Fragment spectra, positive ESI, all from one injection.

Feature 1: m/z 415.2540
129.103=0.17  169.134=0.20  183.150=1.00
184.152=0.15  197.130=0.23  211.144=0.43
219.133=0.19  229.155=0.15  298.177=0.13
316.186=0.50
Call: Likely formula C19H34N4O6 ([M+H]+, ion C19H35N4O6+). Estimated probability 0.91. Retention 119 s.
Annotated peaks: 129.103 C6H13N2O+; 169.134 C9H17N2O+; 183.150 C10H19N2O+; 197.130 C10H17N2O2+; 211.144 C11H19N2O2+; 219.133 C9H19N2O4+ loss of C10H16N2O2; 229.155 C11H21N2O3+ loss of C8H14N2O3; 298.177 C14H24N3O4+ loss of C5H11NO2; 316.186 C14H26N3O5+ loss of C5H9NO
Chance of each structure for C19H34N4O6 [M+H]+: CC(C)CC(NC(=O)C1CCCN1C(=O)C(N)C(C)C)C(=O)NC(CO)C(=O)O (in silico), p=0.07; CCC(C)C(NC(=O)C1CCCN1C(=O)C(N)C(C)C)C(=O)NC(CO)C(=O)O (in silico), p=0.05; not listed, p=0.88

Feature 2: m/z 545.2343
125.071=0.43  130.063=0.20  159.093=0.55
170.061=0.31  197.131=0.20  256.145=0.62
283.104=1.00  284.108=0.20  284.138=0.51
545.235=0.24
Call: Likely formula C25H32N6O8 ([M+H]+, ion C25H33N6O8+). Estimated probability 0.95. Retention 133 s.
Annotated peaks: 125.071 C6H9N2O+; 130.063 C9H8N+; 159.093 C10H11N2+; 170.061 C11H8NO+; 256.145 C15H18N3O+; 283.104 C11H15N4O5+; 545.235 precursor
Chance of each structure for C25H32N6O8 [M+H]+: NC(=O)CCC(NC(=O)C(CC(=O)O)NC(=O)C(Cc1c[nH]c2ccccc12)NC(=O)C1CCCN1)C(=O)O (in silico), p=0.21; not listed, p=0.79

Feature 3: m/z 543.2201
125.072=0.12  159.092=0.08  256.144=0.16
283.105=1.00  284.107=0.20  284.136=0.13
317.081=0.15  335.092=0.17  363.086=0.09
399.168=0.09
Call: Ion formula C28H32N4NaO6+; adduct and structure open. Estimated probability 0.93. Retention 142 s.
Annotated peaks: 125.072 C6H9N2O+; 159.092 C10H11N2+

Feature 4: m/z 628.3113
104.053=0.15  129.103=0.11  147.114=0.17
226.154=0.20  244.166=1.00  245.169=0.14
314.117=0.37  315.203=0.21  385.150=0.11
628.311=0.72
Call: Likely formula C27H45N7O8S ([M+H]+, ion C27H46N7O8S+). Estimated probability 0.94. Retention 146 s.
Annotated peaks: 104.053 C4H10NS+; 129.103 C6H13N2O+; 147.114 C6H15N2O2+; 226.154 C11H20N3O2+; 244.166 C11H22N3O3+; 628.311 precursor
Chance of each structure for C27H45N7O8S [M+H]+: CSCCC(NC(=O)C(C)NC(=O)C1CCC(=O)N1)C(=O)NC(C)C(=O)N1CCCC1C(=O)NC(CCCCN)C(=O)O (in silico), p=0.20; not listed, p=0.80

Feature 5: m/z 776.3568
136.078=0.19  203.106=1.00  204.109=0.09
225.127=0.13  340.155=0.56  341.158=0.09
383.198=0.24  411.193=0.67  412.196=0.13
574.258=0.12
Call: Likely formula C35H49N7O13 ([M+H]+, ion C35H50N7O13+). Estimated probability 0.96. Retention 205 s.
Annotated peaks: 225.127 C16H17O+
Chance of each structure for C35H49N7O13 [M+H]+: CC(C)CC(NC(=O)C1CCC(=O)N1)C(=O)NC(CC(=O)O)C(=O)NC(C)C(=O)NC(Cc1ccc(O)cc1)C(=O)N1CCCC1C(=O)NC(CO)C(=O)O (in silico), p=0.10; not listed, p=0.90

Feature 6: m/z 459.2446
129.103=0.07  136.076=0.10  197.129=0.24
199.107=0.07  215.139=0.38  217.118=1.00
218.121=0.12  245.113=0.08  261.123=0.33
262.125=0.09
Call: Likely formula C20H34N4O8 ([M+H]+, ion C20H35N4O8+). Estimated probability 0.97. Retention 150 s.
Annotated peaks: 129.103 C6H13N2O+; 136.076 C8H10NO+; 197.129 C10H17N2O2+; 199.107 C9H15N2O3+; 215.139 C10H19N2O3+; 217.118 C9H17N2O4+; 245.113 C10H17N2O5+
Chance of each structure for C20H34N4O8 [M+H]+: CCC(C)C(NC(=O)C(N)CCC(=O)O)C(=O)N1CCCC1C(=O)NC(C(=O)O)C(C)O (in silico), p=0.09; CC(C)CC(NC(=O)C(N)CCC(=O)O)C(=O)N1CCCC1C(=O)NC(C(=O)O)C(C)O (in silico), p=0.06; not listed, p=0.85

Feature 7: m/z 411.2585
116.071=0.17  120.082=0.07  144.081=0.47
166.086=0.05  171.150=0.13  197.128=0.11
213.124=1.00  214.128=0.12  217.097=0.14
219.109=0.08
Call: Likely formula C20H34N4O5 ([M+H]+, ion C20H35N4O5+). Estimated probability 0.96. Retention 134 s.
Annotated peaks: 116.071 C5H10NO2+; 120.082 C8H10N+; 144.081 C10H10N+; 166.086 C9H12NO2+; 171.150 C9H19N2O+; 197.128 C10H17N2O2+; 213.124 C10H17N2O3+ loss of C10H18N2O2; 217.097 C12H13N2O2+ loss of C8H22N2O3; 219.109 C7H15N4O4+ loss of C13H20O
Chance of each structure for C20H34N4O5 [M+H]+: CC(C)C(N)C(=O)NC(C(=O)N1CCCC1C(=O)N1CCCC1C(=O)O)C(C)C, p=0.47; not listed, p=0.53

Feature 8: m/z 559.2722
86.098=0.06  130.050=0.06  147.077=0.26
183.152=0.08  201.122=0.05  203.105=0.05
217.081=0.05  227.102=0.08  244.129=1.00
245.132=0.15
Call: Likely formula C23H38N6O10 ([M+H]+, ion C23H39N6O10+). Estimated probability 0.94. Retention 124 s.
Annotated peaks: 86.098 C5H12N+; 130.050 C5H8NO3+; 147.077 C5H11N2O3+; 244.129 C10H18N3O4+

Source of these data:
Source given for the study: environmental samples
MS platform: maXis
Preparation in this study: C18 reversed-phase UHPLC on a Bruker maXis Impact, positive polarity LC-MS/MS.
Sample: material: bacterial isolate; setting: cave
Title: Cave Bacteria Metabolic Profiling
Repository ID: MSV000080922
